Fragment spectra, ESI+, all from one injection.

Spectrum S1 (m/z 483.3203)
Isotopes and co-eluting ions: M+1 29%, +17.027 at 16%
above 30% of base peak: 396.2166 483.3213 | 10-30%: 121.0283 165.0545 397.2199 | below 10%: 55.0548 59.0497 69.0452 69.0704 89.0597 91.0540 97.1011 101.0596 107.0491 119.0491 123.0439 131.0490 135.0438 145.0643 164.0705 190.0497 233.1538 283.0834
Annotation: Otilonium, C29H43N2O4, [M]+, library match (level 2). SMILES CC[N+](C)(CC)CCOC(=O)c1ccc(NC(=O)c2ccccc2OCCCCCCCC)cc1. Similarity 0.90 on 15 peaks. Elutes at 12.7 min. Energy setting: 30.
Peaks: 483.3213 C29H43N2O4+ (precursor); 396.2166 C24H30NO4+ (loss of C5H13N); 233.1538 C15H21O2+; 190.0497 C10H8NO3+; 165.0545 C9H9O3+; 164.0705 C9H10NO2+; 145.0643 C10H9O+; 135.0438 C8H7O2+; 131.0490 C9H7O+; 123.0439 C7H7O2+; 121.0283 C7H5O2+; 119.0491 C8H7O+; 107.0491 C7H7O+; 97.1011 C7H13+; 91.0540 C7H7+; 69.0704 C5H9+; 55.0548 C4H7+

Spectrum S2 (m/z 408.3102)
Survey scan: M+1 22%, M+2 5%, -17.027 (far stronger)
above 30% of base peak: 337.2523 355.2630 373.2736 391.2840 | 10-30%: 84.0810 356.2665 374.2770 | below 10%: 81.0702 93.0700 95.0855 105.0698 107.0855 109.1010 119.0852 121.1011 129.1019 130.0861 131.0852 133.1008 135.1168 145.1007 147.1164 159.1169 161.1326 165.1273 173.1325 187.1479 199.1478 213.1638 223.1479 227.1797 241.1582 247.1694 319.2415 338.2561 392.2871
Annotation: Composition C24H42NO4+; not identified further. Elutes at 12.6 min. Energy setting: 30.
Peaks: 391.2840 C24H39O4+ (loss of NH3); 373.2736 C24H37O3+ (loss of H2O + NH3); 355.2630 C24H35O2+ (loss of 2 H2O + NH3); 337.2523 C24H33O+ (loss of H9NO3); 319.2415 C24H31+ (loss of H11NO4); 213.1638 C16H21+ (loss of C8H21NO4); 199.1478 C15H19+; 173.1325 C13H17+; 165.1273 C11H17O+; 161.1326 C12H17+; 159.1169 C12H15+; 147.1164 C11H15+; 145.1007 C11H13+; 135.1168 C10H15+; 133.1008 C10H13+; 121.1011 C9H13+; 119.0852 C9H11+; 109.1010 C8H13+; 107.0855 C8H11+; 105.0698 C8H9+; 95.0855 C7H11+; 93.0700 C7H9+; 81.0702 C6H9+

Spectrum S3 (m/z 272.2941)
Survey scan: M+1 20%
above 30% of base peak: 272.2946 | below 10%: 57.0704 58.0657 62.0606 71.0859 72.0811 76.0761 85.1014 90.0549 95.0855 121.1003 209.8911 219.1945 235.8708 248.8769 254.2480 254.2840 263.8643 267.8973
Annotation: Likely formula C17H37NO ([M+H]+, ion C17H38NO+). Elutes at 12.7 min. Energy setting: 30.
Peaks: 272.2946 C17H38NO+ (precursor); 254.2840 C17H36N+ (loss of H2O); 95.0855 C7H11+ (loss of C10H27NO); 85.1014 C6H13+ (loss of C11H25NO); 76.0761 C3H10NO+ (loss of C14H28); 72.0811 C4H10N+; 71.0859 C5H11+; 62.0606 C2H8NO+; 58.0657 C3H8N+; 57.0704 C4H9+

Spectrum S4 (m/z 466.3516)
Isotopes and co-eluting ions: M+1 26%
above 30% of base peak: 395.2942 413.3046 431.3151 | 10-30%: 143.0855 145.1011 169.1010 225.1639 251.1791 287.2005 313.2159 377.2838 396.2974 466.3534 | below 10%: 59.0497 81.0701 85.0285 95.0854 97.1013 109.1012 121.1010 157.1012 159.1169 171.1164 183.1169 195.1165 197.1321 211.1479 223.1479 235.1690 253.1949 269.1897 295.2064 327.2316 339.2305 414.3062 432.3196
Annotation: Level 3: related to the [M+NH4]+ ion of trihydroxycholestanoic acid, CC(CCCC(C)C1CCC2C3C(O)CC4CC(O)CCC4(C)C3CC(O)C12C)C(=O)O, with -H2 (-2.0157 Da). 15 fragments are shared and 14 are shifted. Likely C27H44O5, observed as [M+NH4]+. Treat the relationship as a lead only. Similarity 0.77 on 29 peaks. Elutes at 12.8 min. Energy setting: 30.
Peaks: 466.3534 C27H48NO5+ (precursor); 431.3151 C27H43O4+ (loss of H2O + NH3); 413.3046 C27H41O3+ (loss of 2 H2O + NH3); 395.2942 C27H39O2+ (loss of H9NO3); 377.2838 C27H37O+ (loss of H11NO4); 253.1949 C19H25+; 251.1791 C19H23+; 235.1690 C15H23O2+; 225.1639 C17H21+; 223.1479 C17H19+; 211.1479 C16H19+; 197.1321 C15H17+; 195.1165 C15H15+; 183.1169 C14H15+; 171.1164 C13H15+; 169.1010 C13H13+; 159.1169 C12H15+; 157.1012 C12H13+; 145.1011 C11H13+; 143.0855 C11H11+; 121.1010 C9H13+; 109.1012 C8H13+; 97.1013 C7H13+; 95.0854 C7H11+; 81.0701 C6H9+

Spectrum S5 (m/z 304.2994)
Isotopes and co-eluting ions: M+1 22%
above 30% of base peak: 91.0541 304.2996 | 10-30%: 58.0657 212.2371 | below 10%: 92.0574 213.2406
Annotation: Composition C21H38N+; not identified further. Class: Benzene and substituted derivatives. Elutes at 12.8 min. Energy setting: 30.
Peaks: 304.2996 C21H38N+ (precursor); 212.2371 C14H30N+ (loss of C7H8); 91.0541 C7H7+; 58.0657 C3H8N+

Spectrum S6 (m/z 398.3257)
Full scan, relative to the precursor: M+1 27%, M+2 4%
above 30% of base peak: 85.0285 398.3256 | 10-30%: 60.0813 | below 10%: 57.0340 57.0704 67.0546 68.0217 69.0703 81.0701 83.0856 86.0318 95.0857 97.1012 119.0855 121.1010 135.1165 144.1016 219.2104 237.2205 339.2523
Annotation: Composition C23H44NO4+; not identified further. Elutes at 12.9 min. Energy setting: 30.
Peaks: 398.3256 C23H44NO4+ (precursor); 85.0285 C4H5O2+; 60.0813 C3H10N+

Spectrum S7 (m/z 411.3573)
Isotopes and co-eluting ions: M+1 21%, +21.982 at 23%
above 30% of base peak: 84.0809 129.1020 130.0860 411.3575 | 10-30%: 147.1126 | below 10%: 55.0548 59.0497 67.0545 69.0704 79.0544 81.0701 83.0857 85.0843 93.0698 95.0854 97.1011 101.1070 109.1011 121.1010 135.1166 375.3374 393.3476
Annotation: Likely formula C24H46N2O3 ([M+H]+, ion C24H47N2O3+). Elutes at 12.8 min. Energy setting: 30.
Peaks: 411.3575 C24H47N2O3+ (precursor); 147.1126 C6H15N2O2+; 130.0860 C6H12NO2+; 129.1020 C6H13N2O+; 84.0809 C5H10N+

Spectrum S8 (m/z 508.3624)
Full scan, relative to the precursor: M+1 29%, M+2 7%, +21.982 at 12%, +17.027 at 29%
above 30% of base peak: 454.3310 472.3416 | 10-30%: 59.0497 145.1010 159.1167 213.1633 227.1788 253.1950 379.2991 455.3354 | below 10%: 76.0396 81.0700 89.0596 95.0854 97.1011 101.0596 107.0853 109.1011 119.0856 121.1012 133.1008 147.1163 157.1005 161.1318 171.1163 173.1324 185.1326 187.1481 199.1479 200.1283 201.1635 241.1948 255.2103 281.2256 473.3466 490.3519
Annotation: Likely formula C29H49NO6 ([M+H]+, ion C29H50NO6+). Elutes at 12.6 min. Energy setting: 30.
Peaks: 490.3519 C29H48NO5+ (loss of H2O); 472.3416 C29H46NO4+ (loss of 2 H2O); 454.3310 C29H44NO3+ (loss of 3 H2O); 379.2991 C27H39O+ (loss of C2H11NO5); 255.2103 C19H27+; 253.1950 C19H25+; 241.1948 C18H25+; 227.1788 C17H23+; 213.1633 C16H21+; 201.1635 C15H21+; 200.1283 C10H18NO3+; 199.1479 C15H19+; 187.1481 C14H19+; 185.1326 C14H17+; 173.1324 C13H17+; 171.1163 C13H15+; 161.1318 C12H17+; 159.1167 C12H15+; 157.1005 C12H13+; 147.1163 C11H15+; 145.1010 C11H13+; 133.1008 C10H13+; 121.1012 C9H13+; 119.0856 C9H11+; 109.1011 C8H13+; 107.0853 C8H11+; 101.0596 C5H9O2+; 97.1011 C7H13+; 95.0854 C7H11+; 81.0700 C6H9+; 76.0396 C2H6NO2+; 59.0497 C3H7O+

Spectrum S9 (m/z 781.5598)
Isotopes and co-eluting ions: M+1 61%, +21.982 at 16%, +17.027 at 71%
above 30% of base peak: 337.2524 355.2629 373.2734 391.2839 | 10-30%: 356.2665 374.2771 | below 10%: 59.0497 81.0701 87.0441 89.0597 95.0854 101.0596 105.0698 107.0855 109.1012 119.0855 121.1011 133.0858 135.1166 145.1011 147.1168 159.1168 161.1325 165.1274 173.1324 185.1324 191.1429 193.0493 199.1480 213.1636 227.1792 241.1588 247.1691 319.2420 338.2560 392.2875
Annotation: Composition C48H77O8+; not identified further. Class: Steroids and steroid derivatives. Elutes at 12.6 min. Energy setting: 30.
Peaks: 391.2839 C24H39O4+; 373.2734 C24H37O3+; 355.2629 C24H35O2+; 337.2524 C24H33O+; 319.2420 C24H31+; 247.1691 C16H23O2+; 227.1792 C17H23+; 213.1636 C16H21+; 199.1480 C15H19+; 173.1324 C13H17+; 161.1325 C12H17+; 159.1168 C12H15+; 147.1168 C11H15+; 145.1011 C11H13+; 121.1011 C9H13+; 109.1012 C8H13+; 107.0855 C8H11+; 101.0596 C5H9O2+; 95.0854 C7H11+; 81.0701 C6H9+

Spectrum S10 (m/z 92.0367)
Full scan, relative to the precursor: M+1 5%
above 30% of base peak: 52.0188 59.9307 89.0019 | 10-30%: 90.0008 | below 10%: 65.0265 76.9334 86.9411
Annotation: Not annotated. Elutes at 12.7 min. Energy setting: 30.

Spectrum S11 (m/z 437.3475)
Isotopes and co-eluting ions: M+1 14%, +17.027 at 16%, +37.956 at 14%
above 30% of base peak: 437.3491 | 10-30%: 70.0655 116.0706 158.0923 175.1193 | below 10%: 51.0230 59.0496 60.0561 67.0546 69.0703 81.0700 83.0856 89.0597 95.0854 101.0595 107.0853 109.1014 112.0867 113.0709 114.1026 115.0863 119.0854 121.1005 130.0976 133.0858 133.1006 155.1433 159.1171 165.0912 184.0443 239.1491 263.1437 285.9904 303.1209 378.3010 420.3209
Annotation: Likely formula C24H44N4O3 ([M+H]+, ion C24H45N4O3+). Elutes at 12.7 min. Energy setting: 30.
Peaks: 437.3491 C24H45N4O3+ (precursor); 420.3209 C24H42N3O3+ (loss of NH3); 378.3010 C23H40NO3+ (loss of CH5N3); 239.1491 C11H19N4O2+ (loss of C13H26O); 175.1193 C6H15N4O2+; 165.0912 C10H13O2+; 159.1171 C12H15+; 158.0923 C6H12N3O2+; 155.1433 C10H19O+; 133.1006 C10H13+; 130.0976 C5H12N3O+; 121.1005 C9H13+; 119.0854 C9H11+; 116.0706 C5H10NO2+; 115.0863 C5H11N2O+; 114.1026 C5H12N3+; 113.0709 C5H9N2O+; 112.0867 C5H10N3+; 109.1014 C8H13+; 107.0853 C8H11+; 101.0595 C5H9O2+; 95.0854 C7H11+; 83.0856 C6H11+; 81.0700 C6H9+; 70.0655 C4H8N+; 69.0703 C5H9+; 67.0546 C5H7+; 59.0496 C3H7O+; 51.0230 C4H3+

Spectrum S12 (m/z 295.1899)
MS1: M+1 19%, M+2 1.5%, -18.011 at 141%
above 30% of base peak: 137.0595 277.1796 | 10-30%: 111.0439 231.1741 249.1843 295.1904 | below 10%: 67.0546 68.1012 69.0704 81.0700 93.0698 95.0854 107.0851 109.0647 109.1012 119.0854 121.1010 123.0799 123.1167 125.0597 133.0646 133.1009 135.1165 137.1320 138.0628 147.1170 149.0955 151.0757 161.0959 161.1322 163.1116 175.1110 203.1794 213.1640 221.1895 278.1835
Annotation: Composition C17H27O4+; not identified further. Elutes at 12.9 min. Energy setting: 30.
Peaks: 295.1904 C17H27O4+ (precursor); 277.1796 C17H25O3+ (loss of H2O); 249.1843 C16H25O2+ (loss of CH2O2); 231.1741 C16H23O+ (loss of CH2O2 + H2O); 203.1794 C15H23+ (loss of C2H4O4); 161.0959 C11H13O+ (loss of C6H14O3); 147.1170 C11H15+ (loss of C6H12O4); 137.0595 C8H9O2+ (loss of C9H18O2); 135.1165 C10H15+ (loss of C7H12O4); 111.0439 C6H7O2+ (loss of C11H20O2); 109.0647 C7H9O+ (loss of C10H18O3); 81.0700 C6H9+

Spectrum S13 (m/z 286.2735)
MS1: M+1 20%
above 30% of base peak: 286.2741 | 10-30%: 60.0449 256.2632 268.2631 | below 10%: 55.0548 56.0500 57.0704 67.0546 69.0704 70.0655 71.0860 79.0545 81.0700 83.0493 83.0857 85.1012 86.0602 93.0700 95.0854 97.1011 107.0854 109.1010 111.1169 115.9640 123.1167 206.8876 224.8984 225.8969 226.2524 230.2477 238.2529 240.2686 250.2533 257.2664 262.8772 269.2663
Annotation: Composition C17H36NO2+; not identified further. Elutes at 12.6 min. Energy setting: 30.
Peaks: 286.2741 C17H36NO2+ (precursor); 268.2631 C17H34NO+ (loss of H2O); 256.2632 C16H34NO+ (loss of CH2O); 250.2533 C17H32N+ (loss of 2 H2O); 240.2686 C16H34N+ (loss of CH2O2); 238.2529 C16H32N+ (loss of CH4O2); 230.2477 C14H32NO+ (loss of C3H4O); 226.2524 C15H32N+ (loss of C2H4O2); 123.1167 C9H15+ (loss of C8H21NO2); 109.1010 C8H13+ (loss of C9H23NO2); 107.0854 C8H11+ (loss of C9H25NO2); 97.1011 C7H13+ (loss of C10H23NO2); 95.0854 C7H11+ (loss of C10H25NO2); 93.0700 C7H9+ (loss of C10H27NO2); 86.0602 C4H8NO+; 85.1012 C6H13+; 83.0857 C6H11+; 83.0493 C5H7O+; 81.0700 C6H9+; 79.0545 C6H7+; 71.0860 C5H11+; 70.0655 C4H8N+; 69.0704 C5H9+; 67.0546 C5H7+; 60.0449 C2H6NO+; 57.0704 C4H9+; 56.0500 C3H6N+; 55.0548 C4H7+

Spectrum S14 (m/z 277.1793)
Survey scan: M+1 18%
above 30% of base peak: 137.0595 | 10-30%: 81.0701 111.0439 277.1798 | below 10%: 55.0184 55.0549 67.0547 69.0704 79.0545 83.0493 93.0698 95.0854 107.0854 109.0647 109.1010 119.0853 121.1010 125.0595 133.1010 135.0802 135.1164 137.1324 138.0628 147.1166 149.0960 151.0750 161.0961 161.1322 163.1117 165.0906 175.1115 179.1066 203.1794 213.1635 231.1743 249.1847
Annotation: Composition C17H25O3+; not identified further. Elutes at 12.9 min. Energy setting: 30.
Peaks: 277.1798 C17H25O3+ (precursor); 249.1847 C16H25O2+ (loss of CO); 231.1743 C16H23O+ (loss of CH2O2); 203.1794 C15H23+ (loss of C2H2O3); 175.1115 C12H15O+ (loss of C5H10O2); 161.0961 C11H13O+ (loss of C6H12O2); 147.1166 C11H15+ (loss of C6H10O3); 137.0595 C8H9O2+ (loss of C9H16O); 111.0439 C6H7O2+ (loss of C11H18O); 109.0647 C7H9O+ (loss of C10H16O2); 81.0701 C6H9+ (loss of C11H16O3)

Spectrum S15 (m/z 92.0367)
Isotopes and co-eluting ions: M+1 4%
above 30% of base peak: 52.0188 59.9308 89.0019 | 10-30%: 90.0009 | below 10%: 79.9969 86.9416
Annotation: No annotation. Elutes at 12.9 min. Energy setting: 30.

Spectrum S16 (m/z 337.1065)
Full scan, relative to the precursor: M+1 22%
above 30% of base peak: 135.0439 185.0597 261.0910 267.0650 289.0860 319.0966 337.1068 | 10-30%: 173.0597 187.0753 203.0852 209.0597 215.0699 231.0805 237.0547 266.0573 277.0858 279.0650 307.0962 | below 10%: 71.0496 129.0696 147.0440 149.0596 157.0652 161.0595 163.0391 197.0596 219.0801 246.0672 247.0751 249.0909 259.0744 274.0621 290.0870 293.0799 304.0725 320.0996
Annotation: [M+H-H2O]+ of Sesamin (C20H18O6); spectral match. c1cc2c(cc1C1OCC3C(c4ccc5c(c4)OCO5)OCC13)OCO2. Elutes at 12.8 min. Energy setting: 30.
Peaks: 337.1068 C20H17O5+ (precursor); 319.0966 C20H15O4+ (loss of H2O); 307.0962 C19H15O4+ (loss of CH2O); 293.0799 C18H13O4+ (loss of C2H4O); 289.0860 C19H13O3+ (loss of CH4O2); 279.0650 C17H11O4+ (loss of C3H6O); 277.0858 C18H13O3+ (loss of C2H4O2); 267.0650 C16H11O4+ (loss of C4H6O); 266.0573 C16H10O4+•; 261.0910 C18H13O2+ (loss of C2H4O3); 259.0744 C18H11O2+ (loss of C2H6O3); 249.0909 C17H13O2+ (loss of C3H4O3); 247.0751 C17H11O2+ (loss of C3H6O3); 237.0547 C15H9O3+ (loss of C5H8O2); 231.0805 C17H11O+ (loss of C3H6O4); 219.0801 C16H11O+ (loss of C4H6O4); 215.0699 C13H11O3+ (loss of C7H6O2); 209.0597 C14H9O2+ (loss of C6H8O3); 203.0852 C16H11+ (loss of C4H6O5); 197.0596 C13H9O2+ (loss of C7H8O3); 187.0753 C12H11O2+ (loss of C8H6O3); 185.0597 C12H9O2+ (loss of C8H8O3); 173.0597 C11H9O2+ (loss of C9H8O3); 163.0391 C9H7O3+ (loss of C11H10O2); 161.0595 C10H9O2+ (loss of C10H8O3); 157.0652 C11H9O+ (loss of C9H8O4); 149.0596 C9H9O2+ (loss of C11H8O3); 147.0440 C9H7O2+ (loss of C11H10O3); 135.0439 C8H7O2+; 129.0696 C10H9+; 71.0496 C4H7O+

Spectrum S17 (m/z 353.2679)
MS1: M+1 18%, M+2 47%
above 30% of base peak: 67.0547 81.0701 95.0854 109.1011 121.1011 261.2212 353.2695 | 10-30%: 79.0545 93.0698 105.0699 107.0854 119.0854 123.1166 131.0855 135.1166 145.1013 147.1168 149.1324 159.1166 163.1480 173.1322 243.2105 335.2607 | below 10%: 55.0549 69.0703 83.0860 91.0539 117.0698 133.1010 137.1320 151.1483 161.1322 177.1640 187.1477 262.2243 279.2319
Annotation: Lipid MG 18:3 (C21H36O4, [M+H]+); chains and positions are not fixed. Elutes at 12.7 min. Energy setting: 30.
Peaks: 353.2695 C21H37O4+ (precursor); 261.2212 C18H29O+ (loss of C3H8O3); 243.2105 C18H27+ (loss of C3H10O4); 187.1477 C14H19+ (loss of C7H18O4); 177.1640 C13H21+ (loss of C8H16O4); 173.1322 C13H17+ (loss of C8H20O4); 163.1480 C12H19+ (loss of C9H18O4); 161.1322 C12H17+ (loss of C9H20O4); 159.1166 C12H15+ (loss of C9H22O4); 149.1324 C11H17+; 147.1168 C11H15+; 145.1013 C11H13+; 137.1320 C10H17+; 135.1166 C10H15+; 133.1010 C10H13+; 131.0855 C10H11+; 123.1166 C9H15+; 121.1011 C9H13+; 119.0854 C9H11+; 109.1011 C8H13+; 107.0854 C8H11+; 105.0699 C8H9+; 95.0854 C7H11+; 93.0698 C7H9+; 91.0539 C7H7+; 83.0860 C6H11+; 81.0701 C6H9+; 79.0545 C6H7+; 69.0703 C5H9+; 67.0547 C5H7+

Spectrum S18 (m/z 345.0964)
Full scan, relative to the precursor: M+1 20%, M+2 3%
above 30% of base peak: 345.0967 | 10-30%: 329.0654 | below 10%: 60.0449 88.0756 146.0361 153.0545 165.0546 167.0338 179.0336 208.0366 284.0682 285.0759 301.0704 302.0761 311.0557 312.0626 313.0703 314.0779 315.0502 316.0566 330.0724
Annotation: Neutral formula C18H16O7 ([M+H]+); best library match Quercetin 3',4',7-trimethyl ether, SMILES COc1cc(O)c2c(=O)c(O)c(-c3ccc(OC)c(OC)c3)oc2c1. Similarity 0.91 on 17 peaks. Elutes at 12.9 min. Energy setting: 30.
Peaks: 345.0967 C18H17O7+ (precursor); 330.0724 C17H14O7+•; 329.0654 C17H13O7+ (loss of CH4); 315.0502 C16H11O7+ (loss of C2H6); 313.0703 C17H13O6+ (loss of CH4O); 312.0626 C17H12O6+•; 311.0557 C17H11O6+ (loss of CH6O); 301.0704 C16H13O6+ (loss of C2H4O); 285.0759 C16H13O5+ (loss of C2H4O2); 179.0336 C9H7O4+ (loss of C9H10O3); 167.0338 C8H7O4+ (loss of C10H10O3); 165.0546 C9H9O3+ (loss of C9H8O4); 153.0545 C8H9O3+ (loss of C10H8O4)

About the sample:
Instrument: Thermo Scientific Q Exactive Plus
